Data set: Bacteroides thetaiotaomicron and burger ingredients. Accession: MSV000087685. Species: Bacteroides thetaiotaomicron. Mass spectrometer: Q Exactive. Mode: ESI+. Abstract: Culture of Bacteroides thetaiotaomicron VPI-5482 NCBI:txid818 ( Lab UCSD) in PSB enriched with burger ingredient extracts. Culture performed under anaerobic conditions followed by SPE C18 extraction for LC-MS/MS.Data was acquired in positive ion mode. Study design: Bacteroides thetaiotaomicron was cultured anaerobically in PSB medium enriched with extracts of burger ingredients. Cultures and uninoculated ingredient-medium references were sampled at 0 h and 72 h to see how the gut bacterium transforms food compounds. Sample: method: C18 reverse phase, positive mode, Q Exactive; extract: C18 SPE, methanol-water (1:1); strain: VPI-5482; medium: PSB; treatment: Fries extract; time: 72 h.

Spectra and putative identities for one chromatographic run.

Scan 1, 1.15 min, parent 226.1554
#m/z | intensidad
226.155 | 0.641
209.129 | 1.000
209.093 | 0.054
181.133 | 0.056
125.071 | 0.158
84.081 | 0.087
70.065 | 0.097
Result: Likely formula C11H19N3O2 ([M+H]+, ion C11H20N3O2+).
Assigned peaks: 226.155 precursor; 209.129 C11H17N2O2+ (NH3 lost); 181.133 C10H17N2O+ (CH3NO lost); 125.071 C6H9N2O+ (C5H11NO lost); 84.081 C5H10N+ (C6H10N2O2 lost); 70.065 C4H8N+ (C7H12N2O2 lost)
Possible structures for C11H19N3O2 [M+H]+ (probability): NCCCCC1NC(=O)C2CCCN2C1=O: 0.30; not listed: 0.70

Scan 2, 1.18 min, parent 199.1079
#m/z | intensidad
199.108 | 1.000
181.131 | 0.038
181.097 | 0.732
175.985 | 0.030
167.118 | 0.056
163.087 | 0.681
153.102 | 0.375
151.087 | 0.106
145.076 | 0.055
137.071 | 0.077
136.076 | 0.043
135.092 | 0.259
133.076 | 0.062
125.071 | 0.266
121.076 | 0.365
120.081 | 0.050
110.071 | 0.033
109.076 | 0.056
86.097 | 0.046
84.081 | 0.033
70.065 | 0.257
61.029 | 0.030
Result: Likely formula C9H14N2O3 ([M+H]+, ion C9H15N2O3+).
Assigned peaks: 199.108 precursor; 181.097 C9H13N2O2+ (H2O lost); 163.087 C9H11N2O+ (2 H2O lost); 153.102 C8H13N2O+ (CH2O2 lost); 151.087 C8H11N2O+ (CH4O2 lost); 145.076 C9H9N2+ (3 H2O lost); 137.071 C7H9N2O+ (C2H6O2 lost); 136.076 C8H10NO+ (CH5NO2 lost); 135.092 C8H11N2+ (CH2O2 + H2O lost); 133.076 C8H9N2+ (CH6O3 lost); 125.071 C6H9N2O+ (C3H6O2 lost); 121.076 C7H9N2+ (C2H6O3 lost); 120.081 C8H10N+ (CH5NO3 lost); 109.076 C6H9N2+ (C3H6O3 lost); 86.097 C5H12N+ (C4H3NO3 lost); 84.081 C5H10N+ (C4H5NO3 lost); 70.065 C4H8N+ (C5H7NO3 lost); 61.029 C2H5O2+ (C7H10N2O lost)
Possible structures for C9H14N2O3 [M+H]+ (probability): 2-Methyl-3-(2',3',4'-trihydroxybutyl)pyrazine, Cc1nccnc1CC(O)C(O)CO: 0.26; 4-(6-methylpyrazin-2-yl)butane-1,2,3-triol, Cc1cncc(CC(O)C(O)CO)n1: 0.22; not listed: 0.52

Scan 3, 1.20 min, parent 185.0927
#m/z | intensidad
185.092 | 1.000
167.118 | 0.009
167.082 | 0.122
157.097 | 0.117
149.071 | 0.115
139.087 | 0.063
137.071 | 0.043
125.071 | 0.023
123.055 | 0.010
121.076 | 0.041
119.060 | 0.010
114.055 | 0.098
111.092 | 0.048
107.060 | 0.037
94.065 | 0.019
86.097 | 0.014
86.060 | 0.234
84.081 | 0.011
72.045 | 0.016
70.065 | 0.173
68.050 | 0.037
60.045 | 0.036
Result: Ion formula C8H13N2O3+; adduct and structure open. Class: Carboxylic acids and derivatives.
Assigned peaks: 185.092 precursor; 167.082 C8H11N2O2+ (H2O lost); 157.097 C7H13N2O2+ (CO lost); 149.071 C8H9N2O+ (2 H2O lost); 139.087 C7H11N2O+ (CH2O2 lost); 137.071 C7H9N2O+ (CH4O2 lost); 125.071 C6H9N2O+ (C2H4O2 lost); 123.055 C6H7N2O+ (C2H6O2 lost); 121.076 C7H9N2+ (CH2O2 + H2O lost); 119.060 C7H7N2+ (CH6O3 lost); 114.055 C5H8NO2+ (C3H5NO lost); 111.092 C6H11N2+ (C2H2O3 lost); 107.060 C6H7N2+ (C2H6O3 lost); 94.065 C6H8N+ (C2H5NO3 lost); 86.097 C5H12N+ (C3HNO3 lost); 86.060 C4H8NO+ (C4H5NO2 lost); 84.081 C5H10N+ (C3H3NO3 lost); 72.045 C3H6NO+ (C5H7NO2 lost); 70.065 C4H8N+ (C4H5NO3 lost); 68.050 C4H6N+ (C4H7NO3 lost); 60.045 C2H6NO+ (C6H7NO2 lost)
Possible structures for C8H12N2O3 [M+H]+ (probability): S,R,R-cyclo(Ala, OHPro), CC1N=C(O)C2CC(O)CN2C1=O: 0.23; O=C1NC(CO)C(=O)N2CCCC12: 0.04; not listed: 0.73

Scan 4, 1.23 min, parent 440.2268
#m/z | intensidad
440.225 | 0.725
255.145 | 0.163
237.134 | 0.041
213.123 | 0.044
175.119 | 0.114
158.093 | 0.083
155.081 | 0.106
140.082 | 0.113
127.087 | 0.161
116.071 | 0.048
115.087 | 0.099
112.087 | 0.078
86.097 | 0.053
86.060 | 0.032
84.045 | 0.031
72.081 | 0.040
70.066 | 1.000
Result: Likely formula C18H29N7O6 ([M+H]+, ion C18H30N7O6+).
Assigned peaks: 440.225 precursor; 255.145 C11H19N4O3+ (C7H11N3O3 lost); 213.123 C10H17N2O3+; 175.119 C6H15N4O2+; 158.093 C6H12N3O2+; 155.081 C7H11N2O2+; 140.082 C6H10N3O+; 127.087 C6H11N2O+; 116.071 C5H10NO2+; 115.087 C5H11N2O+; 112.087 C5H10N3+; 86.097 C5H12N+; 70.066 C4H8N+
Possible structures for C18H29N7O6 [M+H]+ (probability): N=C(N)NCCCC(NC(=O)C1CCCN1C(=O)CNC(=O)C1CCC(=O)N1)C(=O)O (in silico): 0.16; not listed: 0.84

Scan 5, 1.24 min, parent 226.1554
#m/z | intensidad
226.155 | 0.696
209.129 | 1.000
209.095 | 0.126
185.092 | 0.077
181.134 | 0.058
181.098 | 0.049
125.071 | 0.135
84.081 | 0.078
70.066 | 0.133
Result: Likely formula C11H19N3O2 ([M+H]+, ion C11H20N3O2+).
Assigned peaks: 226.155 precursor; 209.129 C11H17N2O2+ (NH3 lost); 181.134 C10H17N2O+ (CH3NO lost); 181.098 C9H13N2O2+ (C2H7N lost); 125.071 C6H9N2O+ (C5H11NO lost); 84.081 C5H10N+ (C6H10N2O2 lost); 70.066 C4H8N+ (C7H12N2O2 lost)
Possible structures for C11H19N3O2 [M+H]+ (probability): NCCCCC1NC(=O)C2CCCN2C1=O: 0.30; not listed: 0.70

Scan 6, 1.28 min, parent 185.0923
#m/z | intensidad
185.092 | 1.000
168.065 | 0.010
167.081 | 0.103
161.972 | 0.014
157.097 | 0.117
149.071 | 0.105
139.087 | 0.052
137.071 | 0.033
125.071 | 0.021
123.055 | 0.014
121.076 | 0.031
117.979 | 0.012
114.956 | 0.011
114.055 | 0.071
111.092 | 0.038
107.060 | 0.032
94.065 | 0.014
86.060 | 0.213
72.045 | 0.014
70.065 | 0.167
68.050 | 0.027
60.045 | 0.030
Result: Ion formula C8H13N2O3+; adduct and structure open.
Assigned peaks: 185.092 precursor; 168.065 C8H10NO3+ (NH3 lost); 167.081 C8H11N2O2+ (H2O lost); 157.097 C7H13N2O2+ (CO lost); 149.071 C8H9N2O+ (2 H2O lost); 139.087 C7H11N2O+ (CH2O2 lost); 137.071 C7H9N2O+ (CH4O2 lost); 125.071 C6H9N2O+ (C2H4O2 lost); 123.055 C6H7N2O+ (C2H6O2 lost); 121.076 C7H9N2+ (CH2O2 + H2O lost); 114.055 C5H8NO2+ (C3H5NO lost); 111.092 C6H11N2+ (C2H2O3 lost); 107.060 C6H7N2+ (C2H6O3 lost); 94.065 C6H8N+ (C2H5NO3 lost); 86.060 C4H8NO+ (C4H5NO2 lost); 72.045 C3H6NO+ (C5H7NO2 lost); 70.065 C4H8N+ (C4H5NO3 lost); 68.050 C4H6N+ (C4H7NO3 lost); 60.045 C2H6NO+ (C6H7NO2 lost)
Possible structures for C8H12N2O3 [M+H]+ (probability): S,R,R-cyclo(Ala, OHPro), CC1N=C(O)C2CC(O)CN2C1=O: 0.23; O=C1NC(CO)C(=O)N2CCCC12: 0.04; not listed: 0.73

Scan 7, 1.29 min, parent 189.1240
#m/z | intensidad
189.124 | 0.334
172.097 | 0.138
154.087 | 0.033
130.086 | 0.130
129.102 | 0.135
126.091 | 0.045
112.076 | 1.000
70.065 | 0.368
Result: Likely formula C8H16N2O3 ([M+H]+, ion C8H17N2O3+).
Assigned peaks: 189.124 precursor; 172.097 C8H14NO3+ (NH3 lost); 130.086 C6H12NO2+ (C2H5NO lost); 129.102 C6H13N2O+ (C2H4O2 lost); 126.091 C7H12NO+ (CH5NO2 lost); 112.076 C6H10NO+ (C2H7NO2 lost); 70.065 C4H8N+ (C4H9NO3 lost)
Possible structures for C8H16N2O3 [M+H]+ (probability): CC(=O)NCCCC(N)CC(=O)O: 0.30; N-alpha-acetyllysine, CC(=O)NC(CCCCN)C(=O)O: 0.11; not listed: 0.59

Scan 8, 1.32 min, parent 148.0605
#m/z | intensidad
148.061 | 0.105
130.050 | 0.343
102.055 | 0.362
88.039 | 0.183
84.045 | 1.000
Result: Putatively glutamic acid (C5H9NO4, [M+H]+): NC(CCC(=O)O)C(=O)O.
Assigned peaks: 148.061 precursor; 130.050 C5H8NO3+ (H2O lost); 102.055 C4H8NO2+ (CH2O2 lost); 84.045 C4H6NO+ (CH2O2 + H2O lost)

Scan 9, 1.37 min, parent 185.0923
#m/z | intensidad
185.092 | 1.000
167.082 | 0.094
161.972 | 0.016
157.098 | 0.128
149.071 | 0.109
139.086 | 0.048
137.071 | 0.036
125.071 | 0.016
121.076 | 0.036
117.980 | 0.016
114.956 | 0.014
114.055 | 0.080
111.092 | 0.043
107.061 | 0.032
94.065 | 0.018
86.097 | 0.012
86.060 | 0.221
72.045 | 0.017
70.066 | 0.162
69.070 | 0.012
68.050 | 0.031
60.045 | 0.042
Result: Ion formula C8H13N2O3+; adduct and structure open. Class: Carboxylic acids and derivatives.
Assigned peaks: 185.092 precursor; 167.082 C8H11N2O2+ (H2O lost); 157.098 C7H13N2O2+ (CO lost); 149.071 C8H9N2O+ (2 H2O lost); 139.086 C7H11N2O+ (CH2O2 lost); 137.071 C7H9N2O+ (CH4O2 lost); 125.071 C6H9N2O+ (C2H4O2 lost); 121.076 C7H9N2+ (CH2O2 + H2O lost); 114.055 C5H8NO2+ (C3H5NO lost); 111.092 C6H11N2+ (C2H2O3 lost); 107.061 C6H7N2+ (C2H6O3 lost); 94.065 C6H8N+ (C2H5NO3 lost); 86.097 C5H12N+ (C3HNO3 lost); 86.060 C4H8NO+ (C4H5NO2 lost); 72.045 C3H6NO+ (C5H7NO2 lost); 70.066 C4H8N+ (C4H5NO3 lost); 69.070 C5H9+ (C3H4N2O3 lost); 68.050 C4H6N+ (C4H7NO3 lost); 60.045 C2H6NO+ (C6H7NO2 lost)
Possible structures for C8H12N2O3 [M+H]+ (probability): S,R,R-cyclo(Ala, OHPro), CC1N=C(O)C2CC(O)CN2C1=O: 0.23; O=C1NC(CO)C(=O)N2CCCC12: 0.04; not listed: 0.73

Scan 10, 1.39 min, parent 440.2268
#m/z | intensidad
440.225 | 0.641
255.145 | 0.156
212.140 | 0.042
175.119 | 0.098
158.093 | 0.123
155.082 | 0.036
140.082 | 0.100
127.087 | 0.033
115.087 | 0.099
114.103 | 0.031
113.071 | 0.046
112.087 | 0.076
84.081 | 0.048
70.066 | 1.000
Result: Likely formula C18H29N7O6 ([M+H]+, ion C18H30N7O6+). Class: Polypeptides.
Assigned peaks: 440.225 precursor; 255.145 C11H19N4O3+ (C7H11N3O3 lost); 212.140 C10H18N3O2+; 175.119 C6H15N4O2+; 158.093 C6H12N3O2+; 140.082 C6H10N3O+; 115.087 C5H11N2O+; 113.071 C5H9N2O+; 112.087 C5H10N3+; 84.081 C5H10N+; 70.066 C4H8N+
Possible structures for C18H29N7O6 [M+H]+ (probability): N=C(N)NCCCC(NC(=O)C1CCCN1C(=O)CNC(=O)C1CCC(=O)N1)C(=O)O (in silico): 0.16; not listed: 0.84

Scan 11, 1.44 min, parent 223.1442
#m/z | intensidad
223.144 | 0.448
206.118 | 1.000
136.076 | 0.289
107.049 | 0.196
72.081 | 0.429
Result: Ion formula C12H19N2O2+; adduct and structure open.
Assigned peaks: 223.144 precursor; 206.118 C12H16NO2+ (NH3 lost); 136.076 C8H10NO+ (C4H9NO lost); 107.049 C7H7O+ (C5H12N2O lost); 72.081 C4H10N+ (C8H9NO2 lost)

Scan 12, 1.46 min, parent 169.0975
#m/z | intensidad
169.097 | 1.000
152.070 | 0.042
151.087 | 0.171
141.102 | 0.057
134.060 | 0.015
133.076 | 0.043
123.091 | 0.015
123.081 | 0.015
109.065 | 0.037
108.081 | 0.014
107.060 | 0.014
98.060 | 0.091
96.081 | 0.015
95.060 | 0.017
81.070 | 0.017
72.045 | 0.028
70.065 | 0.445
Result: Ion formula C8H13N2O2+; adduct and structure open. Class: Carboxylic acids and derivatives.
Assigned peaks: 169.097 precursor; 152.070 C8H10NO2+ (NH3 lost); 151.087 C8H11N2O+ (H2O lost); 141.102 C7H13N2O+ (CO lost); 133.076 C8H9N2+ (2 H2O lost); 109.065 C7H9O+ (CH4N2O lost); 98.060 C5H8NO+ (C3H5NO lost); 72.045 C3H6NO+ (C5H7NO lost); 70.065 C4H8N+ (C4H5NO2 lost)

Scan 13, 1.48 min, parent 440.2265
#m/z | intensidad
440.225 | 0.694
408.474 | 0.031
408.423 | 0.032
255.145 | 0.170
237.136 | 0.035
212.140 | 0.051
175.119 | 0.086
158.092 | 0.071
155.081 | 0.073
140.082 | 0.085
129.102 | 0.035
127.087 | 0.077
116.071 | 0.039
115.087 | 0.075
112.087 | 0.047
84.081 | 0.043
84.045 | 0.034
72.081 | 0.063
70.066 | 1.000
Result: Likely formula C18H29N7O6 ([M+H]+, ion C18H30N7O6+).
Assigned peaks: 440.225 precursor; 255.145 C11H19N4O3+ (C7H11N3O3 lost); 212.140 C10H18N3O2+; 175.119 C6H15N4O2+; 158.092 C6H12N3O2+; 155.081 C7H11N2O2+; 140.082 C6H10N3O+; 127.087 C6H11N2O+; 115.087 C5H11N2O+; 112.087 C5H10N3+; 84.081 C5H10N+; 72.081 C4H10N+; 70.066 C4H8N+
Possible structures for C18H29N7O6 [M+H]+ (probability): N=C(N)NCCCC(NC(=O)C1CCCN1C(=O)CNC(=O)C1CCC(=O)N1)C(=O)O (in silico): 0.16; not listed: 0.84

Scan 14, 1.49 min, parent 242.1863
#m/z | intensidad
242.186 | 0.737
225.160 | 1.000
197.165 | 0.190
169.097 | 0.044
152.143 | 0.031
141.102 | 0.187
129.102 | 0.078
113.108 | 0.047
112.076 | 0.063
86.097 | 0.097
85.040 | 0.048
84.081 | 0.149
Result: Likely formula C12H23N3O2 ([M+H]+, ion C12H24N3O2+).
Assigned peaks: 242.186 precursor; 225.160 C12H21N2O2+ (NH3 lost); 197.165 C11H21N2O+ (CH3NO lost); 169.097 C8H13N2O2+ (C4H11N lost); 141.102 C7H13N2O+ (C5H11NO lost); 129.102 C6H13N2O+ (C6H11NO lost); 113.108 C6H13N2+ (C6H11NO2 lost); 112.076 C6H10NO+ (C6H14N2O lost); 86.097 C5H12N+ (C7H12N2O2 lost); 85.040 C3H5N2O+ (C9H19NO lost); 84.081 C5H10N+ (C7H14N2O2 lost)
Possible structures for C12H23N3O2 [M+H]+ (probability): 3-(4-aminobutyl)-6-(2-methylpropyl)piperazine-2,5-dione, CC(C)CC1NC(=O)C(CCCCN)NC1=O: 0.40; 3-(4-aminobutyl)-6-[(2S)-butan-2-yl]piperazine-2,5-dione, CCC(C)C1NC(=O)C(CCCCN)NC1=O (in silico): 0.10; not listed: 0.50

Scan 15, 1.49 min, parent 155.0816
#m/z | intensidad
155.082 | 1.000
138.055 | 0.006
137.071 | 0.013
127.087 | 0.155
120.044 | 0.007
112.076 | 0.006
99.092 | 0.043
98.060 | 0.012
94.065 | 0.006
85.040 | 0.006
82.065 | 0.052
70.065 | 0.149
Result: Ion formula C7H11N2O2+; adduct and structure open.
Assigned peaks: 155.082 precursor; 138.055 C7H8NO2+ (NH3 lost); 137.071 C7H9N2O+ (H2O lost); 127.087 C6H11N2O+ (CO lost); 120.044 C7H6NO+ (H2O + NH3 lost); 99.092 C5H11N2+ (C2O2 lost); 98.060 C5H8NO+ (C2H3NO lost); 94.065 C6H8N+ (CH3NO2 lost); 82.065 C5H8N+ (C2H3NO2 lost); 70.065 C4H8N+ (C3H3NO2 lost)

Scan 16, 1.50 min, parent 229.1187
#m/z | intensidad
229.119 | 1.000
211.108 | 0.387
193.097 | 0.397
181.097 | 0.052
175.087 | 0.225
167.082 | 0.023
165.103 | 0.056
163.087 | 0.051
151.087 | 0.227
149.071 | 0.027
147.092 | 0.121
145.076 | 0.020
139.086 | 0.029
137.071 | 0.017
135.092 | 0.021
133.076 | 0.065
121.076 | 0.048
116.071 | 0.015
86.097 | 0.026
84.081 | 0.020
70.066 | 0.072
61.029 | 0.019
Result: Likely formula C10H16N2O4 ([M+H]+, ion C10H17N2O4+).
Assigned peaks: 229.119 precursor; 211.108 C10H15N2O3+ (H2O lost); 193.097 C10H13N2O2+ (2 H2O lost); 181.097 C9H13N2O2+ (CH4O2 lost); 175.087 C10H11N2O+ (3 H2O lost); 167.082 C8H11N2O2+ (C2H6O2 lost); 165.103 C9H13N2O+ (CH2O2 + H2O lost); 163.087 C9H11N2O+ (CH6O3 lost); 151.087 C8H11N2O+ (C2H6O3 lost); 149.071 C8H9N2O+ (C2H8O3 lost); 147.092 C9H11N2+ (CH6O4 lost); 145.076 C9H9N2+ (CH8O4 lost); 139.086 C7H11N2O+ (C3H6O3 lost); 137.071 C7H9N2O+ (C3H8O3 lost); 135.092 C8H11N2+ (C2H6O4 lost); 133.076 C8H9N2+ (C2H8O4 lost); 121.076 C7H9N2+ (C3H8O4 lost); 86.097 C5H12N+ (C5H5NO4 lost); 84.081 C5H10N+ (C5H7NO4 lost); 70.066 C4H8N+ (C6H9NO4 lost); 61.029 C2H5O2+ (C8H12N2O2 lost)

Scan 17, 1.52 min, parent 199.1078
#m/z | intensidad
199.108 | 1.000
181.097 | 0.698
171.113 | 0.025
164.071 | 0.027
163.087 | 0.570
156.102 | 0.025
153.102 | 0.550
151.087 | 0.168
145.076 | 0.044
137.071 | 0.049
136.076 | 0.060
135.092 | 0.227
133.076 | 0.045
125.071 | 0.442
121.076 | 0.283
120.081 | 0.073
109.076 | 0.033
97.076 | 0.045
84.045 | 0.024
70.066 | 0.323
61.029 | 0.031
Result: Likely formula C9H14N2O3 ([M+H]+, ion C9H15N2O3+).
Assigned peaks: 199.108 precursor; 181.097 C9H13N2O2+ (H2O lost); 163.087 C9H11N2O+ (2 H2O lost); 153.102 C8H13N2O+ (CH2O2 lost); 151.087 C8H11N2O+ (CH4O2 lost); 145.076 C9H9N2+ (3 H2O lost); 137.071 C7H9N2O+ (C2H6O2 lost); 136.076 C8H10NO+ (CH5NO2 lost); 135.092 C8H11N2+ (CH2O2 + H2O lost); 133.076 C8H9N2+ (CH6O3 lost); 125.071 C6H9N2O+ (C3H6O2 lost); 121.076 C7H9N2+ (C2H6O3 lost); 120.081 C8H10N+ (CH5NO3 lost); 109.076 C6H9N2+ (C3H6O3 lost); 97.076 C5H9N2+ (C4H6O3 lost); 70.066 C4H8N+ (C5H7NO3 lost); 61.029 C2H5O2+ (C7H10N2O lost)
Possible structures for C9H14N2O3 [M+H]+ (probability): 2-Methyl-3-(2',3',4'-trihydroxybutyl)pyrazine, Cc1nccnc1CC(O)C(O)CO: 0.26; 4-(6-methylpyrazin-2-yl)butane-1,2,3-triol, Cc1cncc(CC(O)C(O)CO)n1: 0.22; not listed: 0.52

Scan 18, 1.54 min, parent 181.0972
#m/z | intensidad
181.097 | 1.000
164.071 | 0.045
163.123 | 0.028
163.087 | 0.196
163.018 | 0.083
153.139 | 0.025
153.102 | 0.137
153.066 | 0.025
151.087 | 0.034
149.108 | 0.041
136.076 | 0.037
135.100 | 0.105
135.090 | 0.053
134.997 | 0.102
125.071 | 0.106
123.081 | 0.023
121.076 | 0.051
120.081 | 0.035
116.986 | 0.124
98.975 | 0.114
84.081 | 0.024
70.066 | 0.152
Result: Ion formula C9H13N2O2+; adduct and structure open. This ion alone may not settle the call.
Assigned peaks: 181.097 precursor; 164.071 C9H10NO2+ (NH3 lost); 163.087 C9H11N2O+ (H2O lost); 153.102 C8H13N2O+ (CO lost); 153.066 C7H9N2O2+ (C2H4 lost); 151.087 C8H11N2O+ (CH2O lost); 136.076 C8H10NO+ (CH3NO lost); 125.071 C6H9N2O+ (C3H4O lost); 123.081 C8H11O+ (CH2N2O lost); 121.076 C7H9N2+ (C2H4O2 lost); 120.081 C8H10N+ (CH3NO2 lost); 84.081 C5H10N+ (C4H3NO2 lost); 70.066 C4H8N+ (C5H5NO2 lost)

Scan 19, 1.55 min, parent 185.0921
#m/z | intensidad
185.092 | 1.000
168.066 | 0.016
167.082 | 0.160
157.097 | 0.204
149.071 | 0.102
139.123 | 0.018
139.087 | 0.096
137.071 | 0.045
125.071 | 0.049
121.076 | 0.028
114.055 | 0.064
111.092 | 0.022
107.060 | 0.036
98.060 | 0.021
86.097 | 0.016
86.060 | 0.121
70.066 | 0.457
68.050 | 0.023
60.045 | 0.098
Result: Ion formula C8H13N2O3+; adduct and structure open.
Assigned peaks: 185.092 precursor; 167.082 C8H11N2O2+ (H2O lost); 157.097 C7H13N2O2+ (CO lost); 149.071 C8H9N2O+ (2 H2O lost); 139.087 C7H11N2O+ (CH2O2 lost); 137.071 C7H9N2O+ (CH4O2 lost); 125.071 C6H9N2O+ (C2H4O2 lost); 121.076 C7H9N2+ (CH2O2 + H2O lost); 114.055 C5H8NO2+ (C3H5NO lost); 111.092 C6H11N2+ (C2H2O3 lost); 107.060 C6H7N2+ (C2H6O3 lost); 98.060 C5H8NO+ (C3H5NO2 lost); 86.060 C4H8NO+ (C4H5NO2 lost); 70.066 C4H8N+ (C4H5NO3 lost); 68.050 C4H6N+ (C4H7NO3 lost); 60.045 C2H6NO+ (C6H7NO2 lost)
Possible structures for C8H12N2O3 [M+H]+ (probability): S,R,R-cyclo(Ala, OHPro), CC1N=C(O)C2CC(O)CN2C1=O: 0.23; O=C1NC(CO)C(=O)N2CCCC12: 0.04; not listed: 0.73

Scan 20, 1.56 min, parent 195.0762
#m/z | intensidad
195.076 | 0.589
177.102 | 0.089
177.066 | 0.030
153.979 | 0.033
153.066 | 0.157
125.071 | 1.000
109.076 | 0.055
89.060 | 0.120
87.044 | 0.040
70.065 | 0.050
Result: Ion formula C9H11N2O3+; adduct and structure open.
Assigned peaks: 195.076 precursor; 153.066 C7H9N2O2+ (C2H2O lost); 125.071 C6H9N2O+ (C3H2O2 lost); 109.076 C6H9N2+ (C3H2O3 lost); 87.044 C4H7O2+ (C5H4N2O lost); 70.065 C4H8N+ (C5H3NO3 lost)

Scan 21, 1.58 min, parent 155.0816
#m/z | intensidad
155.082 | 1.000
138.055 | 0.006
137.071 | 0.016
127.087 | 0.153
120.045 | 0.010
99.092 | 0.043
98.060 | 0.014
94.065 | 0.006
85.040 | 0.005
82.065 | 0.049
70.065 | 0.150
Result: Ion formula C7H11N2O2+; adduct and structure open. Class: Carboxylic acids and derivatives.
Assigned peaks: 155.082 precursor; 138.055 C7H8NO2+ (NH3 lost); 137.071 C7H9N2O+ (H2O lost); 127.087 C6H11N2O+ (CO lost); 120.045 C7H6NO+ (H2O + NH3 lost); 99.092 C5H11N2+ (C2O2 lost); 98.060 C5H8NO+ (C2H3NO lost); 82.065 C5H8N+ (C2H3NO2 lost); 70.065 C4H8N+ (C3H3NO2 lost)

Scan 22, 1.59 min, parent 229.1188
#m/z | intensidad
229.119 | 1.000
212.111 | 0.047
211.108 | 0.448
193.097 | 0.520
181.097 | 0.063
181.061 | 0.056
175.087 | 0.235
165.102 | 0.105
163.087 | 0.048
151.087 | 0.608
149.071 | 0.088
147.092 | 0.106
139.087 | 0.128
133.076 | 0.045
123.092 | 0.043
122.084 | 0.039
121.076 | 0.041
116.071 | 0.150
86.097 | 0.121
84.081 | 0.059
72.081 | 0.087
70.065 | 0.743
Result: Likely formula C10H16N2O4 ([M+H]+, ion C10H17N2O4+).
Assigned peaks: 229.119 precursor; 211.108 C10H15N2O3+ (H2O lost); 193.097 C10H13N2O2+ (2 H2O lost); 181.097 C9H13N2O2+ (CH4O2 lost); 181.061 C8H9N2O3+ (C2H8O lost); 175.087 C10H11N2O+ (3 H2O lost); 165.102 C9H13N2O+ (CH2O2 + H2O lost); 163.087 C9H11N2O+ (CH6O3 lost); 151.087 C8H11N2O+ (C2H6O3 lost); 149.071 C8H9N2O+ (C2H8O3 lost); 147.092 C9H11N2+ (CH6O4 lost); 139.087 C7H11N2O+ (C3H6O3 lost); 133.076 C8H9N2+ (C2H8O4 lost); 123.092 C7H11N2+ (C3H6O4 lost); 121.076 C7H9N2+ (C3H8O4 lost); 116.071 C5H10NO2+ (C5H7NO2 lost); 86.097 C5H12N+ (C5H5NO4 lost); 84.081 C5H10N+ (C5H7NO4 lost); 72.081 C4H10N+ (C6H7NO4 lost); 70.065 C4H8N+ (C6H9NO4 lost)

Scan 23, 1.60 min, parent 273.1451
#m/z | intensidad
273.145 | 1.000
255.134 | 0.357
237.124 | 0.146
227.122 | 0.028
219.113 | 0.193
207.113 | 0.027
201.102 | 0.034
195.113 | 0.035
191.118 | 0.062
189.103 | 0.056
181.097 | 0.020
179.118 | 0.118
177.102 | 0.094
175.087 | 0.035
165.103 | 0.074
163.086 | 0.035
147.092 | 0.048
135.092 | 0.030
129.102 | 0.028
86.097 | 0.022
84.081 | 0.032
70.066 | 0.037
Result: Likely formula C12H20N2O5 ([M+H]+, ion C12H21N2O5+).
Assigned peaks: 273.145 precursor; 255.134 C12H19N2O4+ (H2O lost); 237.124 C12H17N2O3+ (2 H2O lost); 219.113 C12H15N2O2+ (3 H2O lost); 207.113 C11H15N2O2+ (CH6O3 lost); 201.102 C12H13N2O+ (H8O4 lost); 195.113 C10H15N2O2+ (C2H6O3 lost); 191.118 C11H15N2O+ (CH6O4 lost); 189.103 C11H13N2O+ (CH8O4 lost); 181.097 C9H13N2O2+ (C3H8O3 lost); 179.118 C10H15N2O+ (C2H6O4 lost); 177.102 C10H13N2O+ (C2H8O4 lost); 175.087 C10H11N2O+ (C2H10O4 lost); 165.103 C9H13N2O+ (C3H8O4 lost); 163.086 C9H11N2O+ (C3H10O4 lost); 147.092 C9H11N2+ (C3H10O5 lost); 135.092 C8H11N2+ (C4H10O5 lost); 129.102 C6H13N2O+ (C6H8O4 lost); 86.097 C5H12N+ (C7H9NO5 lost); 84.081 C5H10N+ (C7H11NO5 lost); 70.066 C4H8N+
Possible structures for C12H20N2O5 [M+H]+ (probability): 4-[5-(3,4-dihydroxybutyl)pyrazin-2-yl]butane-1,2,3-triol, OCC(O)CCc1cnc(CC(O)C(O)CO)cn1: 0.22; 1-[6-(4-hydroxybutyl)pyrazin-2-yl]butane-1,2,3,4-tetrol, OCCCCc1cncc(C(O)C(O)C(O)CO)n1: 0.06; 4-[6-(2,3-dihydroxybutyl)pyrazin-2-yl]butane-1,2,3-triol, CC(O)C(O)Cc1cncc(CC(O)C(O)CO)n1: 0.04; 4-[5-(2,3-dihydroxybutyl)pyrazin-2-yl]butane-1,2,3-triol, CC(O)C(O)Cc1cnc(CC(O)C(O)CO)cn1: 0.03; not listed: 0.65

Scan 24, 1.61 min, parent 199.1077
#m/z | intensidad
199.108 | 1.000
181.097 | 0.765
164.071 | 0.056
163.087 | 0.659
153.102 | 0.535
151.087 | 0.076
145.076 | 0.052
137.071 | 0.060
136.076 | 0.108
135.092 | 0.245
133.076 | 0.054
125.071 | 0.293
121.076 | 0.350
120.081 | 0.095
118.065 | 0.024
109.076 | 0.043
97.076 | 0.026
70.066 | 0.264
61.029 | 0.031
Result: Likely formula C9H14N2O3 ([M+H]+, ion C9H15N2O3+). Class: Diazines.
Assigned peaks: 199.108 precursor; 181.097 C9H13N2O2+ (H2O lost); 164.071 C9H10NO2+ (H2O + NH3 lost); 163.087 C9H11N2O+ (2 H2O lost); 153.102 C8H13N2O+ (CH2O2 lost); 151.087 C8H11N2O+ (CH4O2 lost); 145.076 C9H9N2+ (3 H2O lost); 137.071 C7H9N2O+ (C2H6O2 lost); 136.076 C8H10NO+ (CH5NO2 lost); 135.092 C8H11N2+ (CH2O2 + H2O lost); 133.076 C8H9N2+ (CH6O3 lost); 125.071 C6H9N2O+ (C3H6O2 lost); 121.076 C7H9N2+ (C2H6O3 lost); 120.081 C8H10N+ (CH5NO3 lost); 109.076 C6H9N2+ (C3H6O3 lost); 70.066 C4H8N+ (C5H7NO3 lost); 61.029 C2H5O2+ (C7H10N2O lost)
Possible structures for C9H14N2O3 [M+H]+ (probability): 2-Methyl-3-(2',3',4'-trihydroxybutyl)pyrazine, Cc1nccnc1CC(O)C(O)CO: 0.26; 4-(6-methylpyrazin-2-yl)butane-1,2,3-triol, Cc1cncc(CC(O)C(O)CO)n1: 0.22; not listed: 0.52

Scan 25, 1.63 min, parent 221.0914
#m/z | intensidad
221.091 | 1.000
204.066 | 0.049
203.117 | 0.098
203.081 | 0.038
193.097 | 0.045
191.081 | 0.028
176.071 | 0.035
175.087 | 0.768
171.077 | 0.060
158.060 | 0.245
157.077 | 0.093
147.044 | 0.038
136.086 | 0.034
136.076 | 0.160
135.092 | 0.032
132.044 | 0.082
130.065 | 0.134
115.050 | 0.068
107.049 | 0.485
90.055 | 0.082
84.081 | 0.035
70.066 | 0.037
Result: Likely formula C11H12N2O3 ([M+H]+, ion C11H13N2O3+).
Assigned peaks: 221.091 precursor; 204.066 C11H10NO3+ (NH3 lost); 203.081 C11H11N2O2+ (H2O lost); 193.097 C10H13N2O2+ (CO lost); 176.071 C10H10NO2+ (CH3NO lost); 175.087 C10H11N2O+ (CH2O2 lost); 171.077 C7H11N2O3+ (C4H2 lost); 158.060 C10H8NO+ (CH5NO2 lost); 157.077 C10H9N2+ (CH2O2 + H2O lost); 147.044 C9H7O2+ (C2H6N2O lost); 136.076 C8H10NO+ (C3H3NO2 lost); 135.092 C8H11N2+ (C3H2O3 lost); 132.044 C8H6NO+ (C3H7NO2 lost); 130.065 C9H8N+ (C2H5NO3 lost); 115.050 C4H7N2O2+ (C7H6O lost); 107.049 C7H7O+ (C4H6N2O2 lost); 90.055 C3H8NO2+ (C8H5NO lost); 84.081 C5H10N+ (C6H3NO3 lost); 70.066 C4H8N+ (C7H5NO3 lost)
Possible structures for C11H12N2O3 [M+H]+ (probability): Oxindolylalanine, NC(CC1C(=O)Nc2ccccc21)C(=O)O: 0.19; O=C1CNC(=O)C(Cc2ccc(O)cc2)N1: 0.03; not listed: 0.78
